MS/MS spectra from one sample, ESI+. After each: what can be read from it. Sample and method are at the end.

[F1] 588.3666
60.0817  58 = C3H10N+
71.0737  33
86.0971  291 = C5H12N+
98.9847  30
104.1075  27
125.0001  197 = C2H6O4P+
184.0735  999 = C5H15NO4P+
588.3664  51 = precursor
-> [M+H]+ of PC 22:3, C30H54NO8P. Confidence 0.93. Collision energy 27.5.

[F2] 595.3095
78.9867  6
81.0705  16 = C6H9+
91.0548  8
93.0704  15 = C7H9+
121.0652  24 = C8H9O+
123.0344  6
136.0619  15
167.0703  12 = C9H11O3+
177.0554  27 = C10H9O3+
193.0858  8
203.0522  9 = C6H12NaO6+
245.0633  31 = C8H14NaO7+
289.0537  85 = C9H14NaO9+
329.2380  23
347.2560  24 = C20H36NaO3+
389.2548  8
491.2875  14 = C24H43O10+ (C5H5NaO lost)
509.3116  37 = C28H45O8+ (CH3NaO3 lost)
551.3190  213 = C28H48NaO9+ (CO2 lost)
577.2986  14 = C29H46NaO10+ (H2O lost)
595.3091  999 = precursor
-> C29H48NaO11+; most likely C29H48O11 as [M+Na]+. No structure assigned. Confidence 0.94. Collision energy 27.5.

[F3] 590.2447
72.0816  87
85.0292  35
89.0391  27
117.0339  88 = C8H5O+
145.0285  404 = C9H5O2+
149.0599  42 = C9H9O2+
163.0390  42 = C9H7O3+
177.0547  999 = C10H9O3+
266.1389  462 = C14H20NO4+
-> Tentative composition C26H40NO14+. Confidence 0.80. Collision energy 27.5.

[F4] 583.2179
70.0660  27
79.0550  27
91.0549  63 = C7H7+
94.0418  28
105.0704  41 = C8H9+
107.0495  46 = C7H7O+
115.0546  47 = C9H7+
117.0704  29
122.0366  75
137.0598  999 = C8H9O2+
143.0494  68 = C10H7O+
145.0650  39
151.0393  73 = C8H7O3+
151.0755  34
161.0597  26
167.0705  312 = C9H11O3+
173.0600  56 = C11H9O2+
177.0546  30
181.0498  140 = C9H9O4+
205.0863  46 = C12H13O3+
231.0650  103 = C13H11O4+
232.0687  85
235.0966  48 = C13H15O4+
357.1332  90 = C20H21O6+
387.1440  502 = C21H23O7+ (C10H12O4 lost)
459.1665  26
565.2109  31
583.2183  107 = precursor
-> Composition C31H35O11+; not identified further. Confidence 0.97. Collision energy 27.5.

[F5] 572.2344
69.0343  22
70.0659  44
72.0815  20
85.0291  70 = C4H5O2+
97.0288  22
122.0366  31
137.0599  999 = C8H9O2+
161.0600  30
163.0389  38
175.0756  31
191.0707  38
253.0857  23
265.0860  24
267.1015  23
277.0869  27
285.1122  31
297.1129  23
309.1122  78 = C19H17O4+
315.1227  46 = C18H19O5+
327.1231  97
345.1335  365 = C19H21O6+
-> C26H38NO13+; most likely C26H34O13 as [M+NH4]+. No structure assigned. Confidence 0.98. Collision energy 27.5.
Possible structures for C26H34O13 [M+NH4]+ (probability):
- 0.06 COc1cc(C2OCC(O)(Cc3ccc(OC4OC(CO)C(O)C(O)C4O)c(OC)c3)C2(O)CO)ccc1O
- 0.04 COc1cc(CC2(O)COC(c3ccc(OC4OC(CO)C(O)C(O)C4O)c(OC)c3)C2(O)CO)ccc1O
- 0.90 not listed

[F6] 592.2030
69.0343  31
81.0342  33
85.0291  51 = C4H5O2+
87.0083  20
89.0392  46 = C7H5+
91.0549  32
109.0288  20
117.0338  158 = C8H5O+
119.0493  20
127.0392  34
145.0285  470 = C9H5O2+
149.0599  54 = C9H9O2+
151.0754  87 = C9H11O2+
177.0547  999 = C10H9O3+
344.1493  357 = C19H22NO5+
416.1555  53 = C18H26NO10+ (C10H8O3 lost)
-> C28H34NO13+; most likely C28H33NO13 as [M+H]+. No structure assigned. Class: Organooxygen compounds. Confidence 0.97. Collision energy 27.5.

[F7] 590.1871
69.0343  31
70.0659  20
81.0342  29
85.0291  62 = C4H5O2+
89.0391  47 = C7H5+
109.0288  35
115.0547  21
117.0338  153 = C8H5O+
127.0392  53 = C6H7O3+
145.0285  461 = C9H5O2+
145.0493  20
149.0599  54 = C9H9O2+
160.0521  33
175.0755  94 = C11H11O2+
177.0547  999 = C10H9O3+
218.0812  138 = C12H12NO3+
342.1336  234 = C19H20NO5+
-> C28H32NO13+; most likely C28H31NO13 as [M+H]+. No structure assigned. Confidence 0.93. Collision energy 27.5.

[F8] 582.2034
69.0343  309 = C4H5O+
81.0342  230 = C5H5O+
85.0291  999 = C4H5O2+
87.0083  329 = C3H3O3+
91.0547  101 = C7H7+
97.0290  357 = C5H5O2+
99.0446  130 = C5H7O2+
105.0188  346 = C3H5O4+
109.0289  252 = C6H5O2+
127.0392  458 = C6H7O3+
137.0599  437 = C8H9O2+
145.0497  217 = C6H9O4+
151.0755  295 = C9H11O2+
159.0289  113 = C6H7O5+
161.0599  306 = C10H9O2+
165.0549  167 = C9H9O3+
175.0755  120 = C11H11O2+
177.0549  124 = C10H9O3+
179.0704  690 = C10H11O3+
189.0396  223 = C7H9O6+
203.0705  241 = C12H11O3+
221.0810  462 = C12H13O4+
231.0500  106 = C9H11O7+
245.0810  373 = C14H13O4+
263.0916  813 = C14H15O5+
349.0920  257
367.1022  340
385.1123  147
-> C23H36NO16+; most likely C23H32O16 as [M+NH4]+. No structure assigned. Confidence 0.99. Collision energy 27.5.

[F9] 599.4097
67.0551  92 = C5H7+
81.0706  134 = C6H9+
91.0548  139 = C7H7+
93.0704  239 = C7H9+
95.0861  149 = C7H11+
105.0703  259 = C8H9+
107.0860  130 = C8H11+
119.0858  252 = C9H11+
121.1015  123 = C9H13+
123.0807  123 = C8H11O+
131.0859  93 = C10H11+
133.1013  134 = C10H13+
135.0806  118 = C9H11O+
137.0961  137 = C9H13O+
145.1013  153 = C11H13+
147.0805  240 = C10H11O+
151.0754  115 = C9H11O2+
157.1015  189 = C12H13+
159.1172  93 = C12H15+
165.0912  517 = C10H13O2+
171.1168  91 = C13H15+
183.1171  103 = C14H15+
203.1430  167 = C14H19O+
221.1536  999 = C14H21O2+
247.1693  166 = C16H23O2+
391.2637  96 = C27H35O2+
507.3468  92 = C33H47O4+ (C7H8 lost)
599.4097  848 = precursor
-> Composition C40H55O4+; not identified further. Confidence 0.96. Collision energy 27.5.

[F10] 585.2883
55.0552  6
70.0659  12
72.0815  5
81.0707  5
84.0814  7
86.0969  7
105.0707  5
109.1017  5
120.0810  5
145.0287  5
167.0707  10 = C9H11O3+
177.0553  11 = C10H9O3+
201.0368  14 = C6H10NaO6+
203.0531  19 = C6H12NaO6+
405.2244  55 = C21H34NaO6+ (C6H12O6 lost)
407.2406  157 = C21H36NaO6+ (C6H10O6 lost)
585.2884  999 = precursor
-> C27H46NaO12+; most likely C27H46O12 as [M+Na]+. No structure assigned. Confidence 0.96. Collision energy 27.5.

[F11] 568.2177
89.0392  51 = C7H5+
91.0548  36
103.0550  21
117.0339  148 = C8H5O+
137.0599  147 = C8H9O2+
145.0285  419 = C9H5O2+
149.0598  73 = C9H9O2+
177.0548  999 = C10H9O3+
181.0498  75 = C9H9O4+
208.0731  23
342.1336  32
392.1700  21
538.2075  36
-> Composition C30H34NO10+; not identified further. Confidence 0.96. Collision energy 27.5.

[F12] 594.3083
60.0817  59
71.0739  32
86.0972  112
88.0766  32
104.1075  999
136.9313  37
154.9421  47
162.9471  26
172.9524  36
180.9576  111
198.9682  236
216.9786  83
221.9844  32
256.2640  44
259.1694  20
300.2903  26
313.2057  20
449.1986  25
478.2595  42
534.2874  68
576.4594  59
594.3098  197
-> No annotation. Collision energy 27.5.

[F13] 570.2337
70.0660  22
86.0971  26
89.0392  75 = C7H5+
91.0548  88 = C7H7+
93.0704  25
103.0548  34
107.0497  26
117.0338  210 = C8H5O+
119.0494  32
121.0652  41 = C8H9O+
137.0599  147 = C8H9O2+
145.0285  546 = C9H5O2+
149.0599  127 = C9H9O2+
151.0754  55 = C9H11O2+
163.0395  22
167.0704  114 = C9H11O3+
173.0597  26
177.0547  999 = C10H9O3+
178.0586  34
179.0705  29
194.0813  23
201.0548  258 = C12H9O3+
209.0808  95 = C11H13O4+
231.0652  32
342.1333  51 = C19H20NO5+
355.1172  30
522.2123  42 = C29H32NO8+ (CH4O2 lost)
570.2316  27 = precursor
-> Composition C30H36NO10+; not identified further. Confidence 0.96. Collision energy 27.5.

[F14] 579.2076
85.0291  23
115.0546  34
117.0703  48 = C9H9+
123.0443  52 = C7H7O2+
124.0520  20
145.0649  88 = C10H9O+
155.0604  44
167.0704  999 = C9H11O3+
173.0599  192 = C11H9O2+
181.0496  231 = C9H9O4+
205.0860  38
233.0809  49 = C13H13O4+
235.0967  40 = C13H15O4+
387.1440  144 = C21H23O7+ (C7H12O6 lost)
417.1544  96 = C22H25O8+ (C6H10O5 lost)
579.2074  562 = precursor
-> Composition C28H35O13+; not identified further. Confidence 1.00. Collision energy 27.5.

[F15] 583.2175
81.0342  87 = C5H5O+
91.0549  116 = C7H7+
105.0703  132 = C8H9+
107.0496  145 = C7H7O+
115.0547  135 = C9H7+
117.0702  127 = C9H9+
133.0286  190 = C8H5O2+
133.0650  98 = C9H9O+
137.0598  999 = C8H9O2+
145.0649  172 = C10H9O+
151.0391  154 = C8H7O3+
161.0600  152 = C10H9O2+
167.0705  855 = C9H11O3+
173.0599  158 = C11H9O2+
175.0757  99 = C11H11O2+
181.0496  323 = C9H9O4+
205.0856  126 = C12H13O3+
207.0655  128 = C11H11O4+
217.0854  97 = C13H13O3+
233.0807  132 = C13H13O4+
235.0963  245 = C13H15O4+
241.0862  95 = C15H13O3+
329.1016  148 = C18H17O6+
459.1654  223 = C24H27O9+ (C7H8O2 lost)
547.1989  87 = C31H31O9+ (2 H2O lost)
553.2068  121 = C30H33O10+ (CH2O lost)
565.2065  307 = C31H33O10+ (H2O lost)
583.2135  307 = precursor
-> Composition C31H35O11+; not identified further. Confidence 1.00. Collision energy 27.5.

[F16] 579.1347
131.0494  73 = C9H7O+
148.0519  23
168.0056  182 = C7H4O5+•
183.0294  29
186.0161  69
298.0474  73
301.0351  24
316.0579  104 = C16H12O7+•
331.0815  999 = C17H15O7+
-> C26H27O15+; most likely C26H26O15 as [M+H]+. No structure assigned. Confidence 0.94. Collision energy 27.5.

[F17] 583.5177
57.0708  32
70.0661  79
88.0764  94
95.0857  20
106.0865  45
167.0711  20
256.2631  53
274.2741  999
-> No annotation. Collision energy 27.5.

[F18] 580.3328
55.0551  76 = C4H7+
67.0551  245 = C5H7+
69.0343  83 = C4H5O+
69.0707  81 = C5H9+
79.0549  146 = C6H7+
81.0706  487 = C6H9+
85.0291  341 = C4H5O2+
91.0548  184 = C7H7+
93.0705  336 = C7H9+
95.0861  592 = C7H11+
97.0289  100 = C5H5O2+
105.0703  646 = C8H9+
107.0860  586 = C8H11+
109.1016  437 = C8H13+
119.0859  430 = C9H11+
121.1015  202 = C9H13+
123.1170  91 = C9H15+
127.0392  83 = C6H7O3+
133.1014  250 = C10H13+
135.1170  110 = C10H15+
145.0497  129 = C6H9O4+
147.1169  509 = C11H15+
161.1327  160 = C12H17+
163.0602  50 = C6H11O5+
163.1483  121 = C12H19+
175.1484  90 = C13H19+
203.1796  999 = C15H23+
221.1901  86 = C15H25O+
-> C27H50NO12+; most likely C27H46O12 as [M+NH4]+. No structure assigned. Confidence 0.99. Collision energy 27.5.

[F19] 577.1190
180.0055  87
181.0134  80 = C8H5O5+
198.0161  45
269.0449  64 = C15H9O5+
297.0396  32
314.0421  50
329.0657  999 = C17H13O7+
-> C26H25O15+; most likely C26H24O15 as [M+H]+. No structure assigned. Confidence 0.92. Collision energy 27.5.

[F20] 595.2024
65.0394  56 = C5H5+
79.0550  91 = C6H7+
85.0291  57 = C4H5O2+
95.0497  41 = C6H7O+
105.0704  41 = C8H9+
107.0496  227 = C7H7O+
110.0367  28
123.0443  41 = C7H7O2+
124.0522  45
125.0602  32
133.0650  72 = C9H9O+
142.0261  28
145.0650  32
161.0600  101 = C10H9O2+
167.0705  346 = C9H11O3+
171.0660  32
173.0601  28
181.0496  999 = C9H9O4+
193.0862  128 = C11H13O3+
221.0810  279 = C12H13O4+
233.0810  106 = C13H13O4+
249.0758  95 = C13H13O5+
261.0761  38
403.1390  545 = C21H23O8+ (C7H12O6 lost)
415.1389  258 = C22H23O8+ (C6H12O6 lost)
433.1497  265 = C22H25O9+ (C6H10O5 lost)
565.1921  94 = C27H33O13+ (CH2O lost)
595.2016  45 = precursor
-> Composition C28H35O14+; not identified further. Class: Lignan glycosides. Confidence 1.00. Collision energy 27.5.

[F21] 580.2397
69.0344  81 = C4H5O+
70.0659  35
81.0342  51 = C5H5O+
84.0814  34
85.0291  165 = C4H5O2+
86.0971  42
87.0085  60 = C3H3O3+
97.0290  81 = C5H5O2+
100.1128  49
105.0190  41 = C3H5O4+
105.0704  74 = C8H9+
107.0497  999 = C7H7O+
109.0289  62 = C6H5O2+
121.0653  39
127.0393  108 = C6H7O3+
133.0651  544 = C9H9O+
145.0497  52 = C6H9O4+
149.0598  101 = C9H9O2+
157.0652  42 = C11H9O+
159.0291  36
165.0913  53 = C10H13O2+
167.0705  98 = C9H11O3+
168.0740  40
177.0549  41 = C10H9O3+
177.0912  83 = C11H13O2+
191.1070  59 = C12H15O2+
297.1485  268 = C19H21O3+
315.1594  134 = C19H23O4+
-> C28H38NO12+; most likely C28H34O12 as [M+NH4]+. No structure assigned. Class: Diarylheptanoids. Confidence 0.96. Collision energy 27.5.
Possible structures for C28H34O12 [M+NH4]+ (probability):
- 0.20 O=C(O)CC(=O)OCC1OC(OC(CCc2ccc(O)cc2)CC(=O)CCc2ccc(O)cc2)C(O)C(O)C1O (in silico)
- 0.80 not listed

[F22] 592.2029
69.0343  22
81.0342  22
85.0291  48 = C4H5O2+
87.0083  21
89.0392  40 = C7H5+
91.0549  25
109.0288  24
117.0339  145 = C8H5O+
119.0495  20
127.0393  35
145.0285  450 = C9H5O2+
149.0599  50 = C9H9O2+
151.0755  61 = C9H11O2+
177.0548  999 = C10H9O3+
344.1494  319 = C19H22NO5+
416.1549  21
-> Composition C28H34NO13+; not identified further. Class: Organooxygen compounds. Confidence 1.00. Collision energy 27.5.

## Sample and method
Study organism: Bassia scoparia
Acquired on: Q Exactive
Data set: Reference metabolome of Bassia scoparia, several tissues, redundant spectra removed
